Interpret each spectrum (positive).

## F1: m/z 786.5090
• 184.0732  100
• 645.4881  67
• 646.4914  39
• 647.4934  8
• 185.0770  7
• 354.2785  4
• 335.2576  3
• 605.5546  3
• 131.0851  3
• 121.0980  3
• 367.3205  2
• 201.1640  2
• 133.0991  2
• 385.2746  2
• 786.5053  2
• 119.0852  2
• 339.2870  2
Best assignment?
Ion formula C45H73NO8P+; adduct and structure open. Likely class: Glycerophospholipids. Elutes at 9.8 min.
Peaks:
645.4881 C43H65O4+
786.5053 C45H73NO8P+ precursor

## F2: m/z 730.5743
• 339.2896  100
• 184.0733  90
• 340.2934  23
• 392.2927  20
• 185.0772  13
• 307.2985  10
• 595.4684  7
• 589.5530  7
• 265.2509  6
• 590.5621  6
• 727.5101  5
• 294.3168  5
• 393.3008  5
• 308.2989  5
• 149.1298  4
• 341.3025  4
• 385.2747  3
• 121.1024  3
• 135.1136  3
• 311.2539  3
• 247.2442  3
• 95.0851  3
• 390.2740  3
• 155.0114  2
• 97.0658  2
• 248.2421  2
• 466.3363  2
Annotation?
Ion formula C41H81NO7P+; adduct and structure open. Likely class: Glycerophospholipids. Elutes at 9.9 min.
Peaks:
265.2509 C18H33O+
294.3168 C20H40N+
307.2985 C21H39O+
339.2896 C21H39O3+
393.3008 C24H41O4+
589.5530 C39H73O3+
590.5621 C35H77NO3P+
595.4684 C32H68O7P+

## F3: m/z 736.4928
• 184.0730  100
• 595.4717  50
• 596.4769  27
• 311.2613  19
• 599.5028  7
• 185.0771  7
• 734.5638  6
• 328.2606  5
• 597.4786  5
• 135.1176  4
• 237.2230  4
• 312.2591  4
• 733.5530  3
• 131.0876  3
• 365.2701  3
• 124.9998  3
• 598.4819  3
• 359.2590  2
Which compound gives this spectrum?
Ion formula C41H71NO8P+; adduct and structure open. Likely class: Glycerophospholipids. Elutes at 9.9 min.
Peaks:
311.2613 C22H33N+•
595.4717 C39H63O4+
599.5028 C39H67O4+

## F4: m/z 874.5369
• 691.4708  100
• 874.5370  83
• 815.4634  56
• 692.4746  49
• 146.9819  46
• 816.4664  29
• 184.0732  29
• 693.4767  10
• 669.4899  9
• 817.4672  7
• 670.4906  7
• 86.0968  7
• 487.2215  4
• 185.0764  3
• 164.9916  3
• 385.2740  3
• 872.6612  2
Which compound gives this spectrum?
Lipid PC 42:11 (C50H78NO8P, [M+Na]+); chains and positions are not fixed. Elutes at 9.9 min.
Peaks:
86.0968 C5H12N+
146.9819 C2H5NaO4P+
815.4634 C47H69NaO8P+
816.4664 C47H70NaO8P+•
874.5370 C50H78NNaO8P+ precursor

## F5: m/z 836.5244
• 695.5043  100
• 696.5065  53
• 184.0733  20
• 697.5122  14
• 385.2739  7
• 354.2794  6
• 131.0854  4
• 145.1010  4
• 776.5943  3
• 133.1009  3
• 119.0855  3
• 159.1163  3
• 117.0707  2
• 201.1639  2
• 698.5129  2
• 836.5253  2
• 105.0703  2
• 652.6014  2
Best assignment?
Ion formula C49H75NO8P+; adduct and structure open. Likely class: Glycerophospholipids. Elutes at 9.9 min.
Peaks:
354.2794 C24H36NO+
385.2739 C25H37O3+
695.5043 C47H67O4+
836.5253 C49H75NO8P+ precursor

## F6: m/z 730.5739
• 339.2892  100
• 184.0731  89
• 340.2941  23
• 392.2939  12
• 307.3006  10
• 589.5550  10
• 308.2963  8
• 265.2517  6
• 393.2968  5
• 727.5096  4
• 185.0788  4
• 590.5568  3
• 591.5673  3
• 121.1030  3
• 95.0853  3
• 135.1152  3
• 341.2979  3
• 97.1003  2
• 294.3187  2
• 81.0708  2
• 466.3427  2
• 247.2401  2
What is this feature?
Ion formula C41H81NO7P+; adduct and structure open. Elutes at 10.0 min.
Peaks:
265.2517 C18H33O+
307.3006 C21H39O+
339.2892 C21H39O3+
589.5550 C39H73O3+

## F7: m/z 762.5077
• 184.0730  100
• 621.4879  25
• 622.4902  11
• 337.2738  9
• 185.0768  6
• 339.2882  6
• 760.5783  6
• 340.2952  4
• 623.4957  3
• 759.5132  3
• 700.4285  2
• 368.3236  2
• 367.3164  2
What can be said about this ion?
Ion formula C43H73NO8P+; adduct and structure open. Likely class: Glycerophospholipids. Elutes at 10.0 min.
Peaks:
337.2738 C21H37O3+
339.2882 C21H39O3+
621.4879 C41H65O4+

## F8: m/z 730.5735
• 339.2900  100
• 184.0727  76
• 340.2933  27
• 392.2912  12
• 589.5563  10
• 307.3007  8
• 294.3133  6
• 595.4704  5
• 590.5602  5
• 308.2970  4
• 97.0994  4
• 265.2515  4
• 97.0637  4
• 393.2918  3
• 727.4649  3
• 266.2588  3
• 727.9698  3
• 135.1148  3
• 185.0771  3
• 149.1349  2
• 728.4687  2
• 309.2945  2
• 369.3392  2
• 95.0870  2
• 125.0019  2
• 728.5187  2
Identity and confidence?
Ion formula C41H81NO7P+; adduct and structure open. Elutes at 10.1 min.
Peaks:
307.3007 C21H39O+
339.2900 C21H39O3+
392.2912 C20H43NO4P+
589.5563 C39H73O3+
595.4704 C32H68O7P+

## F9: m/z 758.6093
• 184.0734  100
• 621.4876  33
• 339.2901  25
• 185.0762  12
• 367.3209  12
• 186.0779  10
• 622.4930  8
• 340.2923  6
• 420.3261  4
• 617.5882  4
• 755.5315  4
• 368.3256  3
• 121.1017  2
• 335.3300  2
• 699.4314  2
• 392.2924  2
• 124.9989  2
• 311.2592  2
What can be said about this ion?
Ion formula C43H85NO7P+; adduct and structure open. Elutes at 10.1 min.
Peaks:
339.2901 C21H39O3+
367.3209 C23H43O3+
621.4876 C34H70O7P+

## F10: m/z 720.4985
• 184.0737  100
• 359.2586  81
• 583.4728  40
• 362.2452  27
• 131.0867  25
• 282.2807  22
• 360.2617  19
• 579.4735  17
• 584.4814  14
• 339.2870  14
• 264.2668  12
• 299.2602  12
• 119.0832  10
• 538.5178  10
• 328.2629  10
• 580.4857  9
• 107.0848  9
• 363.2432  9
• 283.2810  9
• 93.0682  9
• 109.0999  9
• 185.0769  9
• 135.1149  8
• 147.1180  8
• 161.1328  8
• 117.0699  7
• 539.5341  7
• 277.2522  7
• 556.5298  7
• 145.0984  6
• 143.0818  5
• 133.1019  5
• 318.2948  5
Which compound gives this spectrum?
Ion formula C41H71NO7P+; adduct and structure open. Likely class: Glycerophospholipids. Elutes at 10.1 min.
Peaks:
107.0848 C8H11+
117.0699 C9H9+
133.1019 C10H13+
161.1328 C12H17+
277.2522 C19H33O+
299.2602 C21H33N+•
328.2629 C22H34NO+
359.2586 C23H35O3+
362.2452 C18H37NO4P+
580.4857 C35H67NO3P+
583.4728 C38H63O4+
584.4814 C34H67NO4P+

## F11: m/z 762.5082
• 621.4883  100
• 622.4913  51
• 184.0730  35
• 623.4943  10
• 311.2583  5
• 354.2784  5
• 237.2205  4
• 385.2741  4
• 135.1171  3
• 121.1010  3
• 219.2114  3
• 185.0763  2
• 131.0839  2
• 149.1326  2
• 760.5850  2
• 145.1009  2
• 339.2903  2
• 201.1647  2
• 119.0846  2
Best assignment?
Ion formula C43H73NO8P+; adduct and structure open. Likely class: Glycerophospholipids. Elutes at 10.1 min.
Peaks:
237.2205 C16H29O+
311.2583 C19H35O3+
621.4883 C41H65O4+

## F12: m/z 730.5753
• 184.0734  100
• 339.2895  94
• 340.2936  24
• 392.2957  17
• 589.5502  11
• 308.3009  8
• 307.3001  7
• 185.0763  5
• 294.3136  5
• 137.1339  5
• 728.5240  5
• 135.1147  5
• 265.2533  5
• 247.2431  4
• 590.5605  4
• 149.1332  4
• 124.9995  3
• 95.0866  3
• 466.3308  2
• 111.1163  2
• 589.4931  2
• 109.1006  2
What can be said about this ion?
Ion formula C41H81NO7P+; adduct and structure open. Likely class: Glycerophospholipids. Elutes at 10.1 min.
Peaks:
149.1332 C11H17+
247.2431 C18H31+
265.2533 C18H33O+
307.3001 C21H39O+
339.2895 C21H39O3+
392.2957 C27H38NO+
590.5605 C35H77NO3P+

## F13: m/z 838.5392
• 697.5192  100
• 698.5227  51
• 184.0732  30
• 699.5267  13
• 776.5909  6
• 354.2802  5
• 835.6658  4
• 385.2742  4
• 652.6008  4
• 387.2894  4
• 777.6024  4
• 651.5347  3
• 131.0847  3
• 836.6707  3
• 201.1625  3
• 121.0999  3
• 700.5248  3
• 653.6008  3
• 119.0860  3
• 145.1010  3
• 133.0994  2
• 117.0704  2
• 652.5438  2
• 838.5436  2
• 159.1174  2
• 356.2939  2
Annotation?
Ion formula C49H77NO8P+; adduct and structure open. Likely class: Glycerophospholipids. Elutes at 10.1 min.
Peaks:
354.2802 C24H36NO+
385.2742 C25H37O3+
697.5192 C47H69O4+
838.5436 C49H77NO8P+ precursor

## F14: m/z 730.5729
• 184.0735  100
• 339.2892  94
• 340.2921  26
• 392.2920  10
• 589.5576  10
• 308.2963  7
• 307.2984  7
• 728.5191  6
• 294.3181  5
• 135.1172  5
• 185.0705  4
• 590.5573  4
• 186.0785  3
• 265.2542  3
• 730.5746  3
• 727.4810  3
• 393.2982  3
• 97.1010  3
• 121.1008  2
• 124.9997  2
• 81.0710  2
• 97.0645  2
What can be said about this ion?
Ion formula C41H81NO7P+; adduct and structure open. Likely class: Glycerophospholipids. Elutes at 10.2 min.
Peaks:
135.1172 C10H15+
307.2984 C21H39O+
339.2892 C21H39O3+
392.2920 C20H43NO4P+
589.5576 C39H73O3+
730.5746 C41H81NO7P+ precursor

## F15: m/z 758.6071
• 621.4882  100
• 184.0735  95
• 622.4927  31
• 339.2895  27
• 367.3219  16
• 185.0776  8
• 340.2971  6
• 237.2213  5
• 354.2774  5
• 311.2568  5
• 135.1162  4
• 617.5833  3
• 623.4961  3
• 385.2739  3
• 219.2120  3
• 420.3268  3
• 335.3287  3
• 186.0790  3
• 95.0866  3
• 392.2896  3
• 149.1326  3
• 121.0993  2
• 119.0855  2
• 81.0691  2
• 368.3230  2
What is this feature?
Ion formula C43H85NO7P+; adduct and structure open. Likely class: Glycerophospholipids. Elutes at 10.2 min.
Peaks:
237.2213 C16H29O+
311.2568 C19H35O3+
339.2895 C21H39O3+
367.3219 C23H43O3+
621.4882 C34H70O7P+

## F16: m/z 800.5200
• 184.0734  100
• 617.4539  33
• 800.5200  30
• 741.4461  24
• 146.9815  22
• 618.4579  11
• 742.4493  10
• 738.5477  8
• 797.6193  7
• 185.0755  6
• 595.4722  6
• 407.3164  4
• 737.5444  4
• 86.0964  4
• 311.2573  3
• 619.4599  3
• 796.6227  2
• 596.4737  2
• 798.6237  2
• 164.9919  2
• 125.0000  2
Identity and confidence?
Ion formula C44H76NNaO8P+; adduct and structure open. Elutes at 10.2 min.
Peaks:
146.9815 C2H5NaO4P+
407.3164 C25H43O4+
741.4461 C41H67NaO8P+
800.5200 C44H76NNaO8P+ precursor

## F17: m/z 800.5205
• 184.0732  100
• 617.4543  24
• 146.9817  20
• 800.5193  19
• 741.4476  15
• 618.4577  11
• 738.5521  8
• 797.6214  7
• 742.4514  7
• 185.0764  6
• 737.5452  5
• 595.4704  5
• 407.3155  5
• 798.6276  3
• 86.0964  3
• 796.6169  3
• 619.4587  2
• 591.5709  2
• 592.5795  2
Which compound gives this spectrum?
Ion formula C44H76NNaO8P+; adduct and structure open. Likely class: Glycerophospholipids. Elutes at 10.2 min.
Peaks:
146.9817 C2H5NaO4P+
407.3155 C25H43O4+
741.4476 C41H67NaO8P+
800.5193 C44H76NNaO8P+ precursor

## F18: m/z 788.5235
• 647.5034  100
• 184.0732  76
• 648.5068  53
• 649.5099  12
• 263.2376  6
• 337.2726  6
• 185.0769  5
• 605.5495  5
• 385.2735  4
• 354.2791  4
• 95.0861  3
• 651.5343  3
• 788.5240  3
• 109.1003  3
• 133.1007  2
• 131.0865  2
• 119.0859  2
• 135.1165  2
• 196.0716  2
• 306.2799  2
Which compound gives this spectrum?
Ion formula C45H75NO8P+; adduct and structure open. Likely class: Glycerophospholipids. Elutes at 10.2 min.
Peaks:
263.2376 C18H31O+
337.2726 C21H37O3+
354.2791 C24H36NO+
385.2735 C25H37O3+
647.5034 C43H67O4+
788.5240 C45H75NO8P+ precursor

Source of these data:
Source given for the study: food metagenome
Acquired on: maXis
Method: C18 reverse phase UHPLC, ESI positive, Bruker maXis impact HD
Material: Mackerel_raw
Study: GFOP - Food - Beverage - Data set 1
Repository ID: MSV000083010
